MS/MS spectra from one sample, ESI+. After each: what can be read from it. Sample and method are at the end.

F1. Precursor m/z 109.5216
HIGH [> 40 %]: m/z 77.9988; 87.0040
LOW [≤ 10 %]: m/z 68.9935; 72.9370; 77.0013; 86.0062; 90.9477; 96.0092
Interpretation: No annotation. It comes off at 6.2 min.

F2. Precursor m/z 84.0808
HIGH [> 40 %]: m/z 56.0498 [C3H6N+]; 84.0808 [precursor]
LOW [≤ 10 %]: m/z 53.0025; 55.0546 [C4H7+]; 67.0544 [C5H7+]; 69.0573
Interpretation: Composition C5H10N+; not identified further. It comes off at 6.2 min.

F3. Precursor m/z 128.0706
HIGH [> 40 %]: m/z 82.0651 [C5H8N+]; 128.0707 [precursor]
MID [10–40 %]: m/z 55.0545 [C4H7+]; 57.0450; 100.0757 [C5H10NO+]
LOW [≤ 10 %]: m/z 56.0497; 58.0653; 68.9351; 70.0652 [C4H8N+]; 71.0492; 72.0444; 72.0810; 83.0492; 84.0807; 86.0600 [C4H8NO+]; 86.0962; 110.0602; 110.0964; 111.0272; 111.0442; 113.9638
Interpretation: Composition C6H10NO2+; not identified further. It comes off at 6.2 min.

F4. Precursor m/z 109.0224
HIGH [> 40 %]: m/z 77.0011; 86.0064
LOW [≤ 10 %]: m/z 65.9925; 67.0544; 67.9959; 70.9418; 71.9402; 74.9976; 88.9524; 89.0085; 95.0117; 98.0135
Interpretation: Unassigned. It comes off at 6.3 min.

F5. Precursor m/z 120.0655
HIGH [> 40 %]: m/z 56.0498 [C3H6N+]; 74.0601 [C3H8NO+]; 103.0542
MID [10–40 %]: m/z 93.0699; 102.0550 [C4H8NO2+]; 113.9637
LOW [≤ 10 %]: m/z 53.0389; 57.0338; 58.0654; 60.0447 [C2H6NO+]; 72.0808; 72.9371; 78.9305; 84.0443 [C4H6NO+]; 91.0542; 92.0494; 95.0493; 102.0914; 118.0651
Interpretation: Likely formula C4H9NO3 ([M+H]+, ion C4H10NO3+). Class: Carboxylic acids and derivatives. It comes off at 6.3 min.
Candidates for C4H9NO3 [M+H]+, with the chance of each: 0.29 threonine, CC(O)C(N)C(=O)O; 0.07 O=C(O)CNCCO; 0.64 other

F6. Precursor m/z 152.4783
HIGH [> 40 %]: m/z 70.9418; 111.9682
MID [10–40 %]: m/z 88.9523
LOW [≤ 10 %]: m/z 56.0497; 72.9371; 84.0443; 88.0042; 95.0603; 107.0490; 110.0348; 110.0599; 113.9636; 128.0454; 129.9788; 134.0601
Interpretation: No annotation. It comes off at 6.4 min.

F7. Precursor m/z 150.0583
HIGH [> 40 %]: m/z 56.0498 [C3H6N+]; 61.0109 [C2H5S+]; 67.9350; 104.0528 [C4H10NS+]; 133.0318 [C5H9O2S+]
MID [10–40 %]: m/z 87.0263 [C4H7S+]; 102.0550 [C4H8NO2+]; 105.0699; 140.9512; 150.0570 [precursor]
LOW [≤ 10 %]: m/z 51.9403; 68.9428; 74.0237 [C2H4NO2+]; 74.0601 [C3H8NO+]; 83.9299; 84.0444 [C4H6NO+]; 85.0284 [C4H5O2+]; 85.9453; 90.9033; 99.0035; 105.0006; 105.9630; 113.9637; 117.9352; 118.9429; 122.0192; 122.0600; 126.9719; 128.9513; 128.9638; 131.9294; 131.9509; 132.0037; 141.9593; 142.9670; 146.9744
Interpretation: C5H11NO2S, [M+H]+: Methionine or an isomer (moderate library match). C(CSC)C(N)C(=O)O. Compound class: Organic acids and derivatives / Carboxylic acids and derivatives. It comes off at 6.4 min.

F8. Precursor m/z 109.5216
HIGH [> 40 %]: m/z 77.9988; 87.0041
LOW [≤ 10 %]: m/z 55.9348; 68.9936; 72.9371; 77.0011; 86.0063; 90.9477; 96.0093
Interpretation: No annotation. It comes off at 6.4 min.

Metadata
Species: Mus musculus
MS platform: Q Exactive
Sample metadata: distance from anus: 35 cm; time: 12 days post infection; setting: jejunum; method: C8 reverse phase, positive mode, Q Exactive ddMS2; health: healthy; treatment: uninfected control; material: small intestine tissue
Title: Mice GIMap Small-Intestine Positive
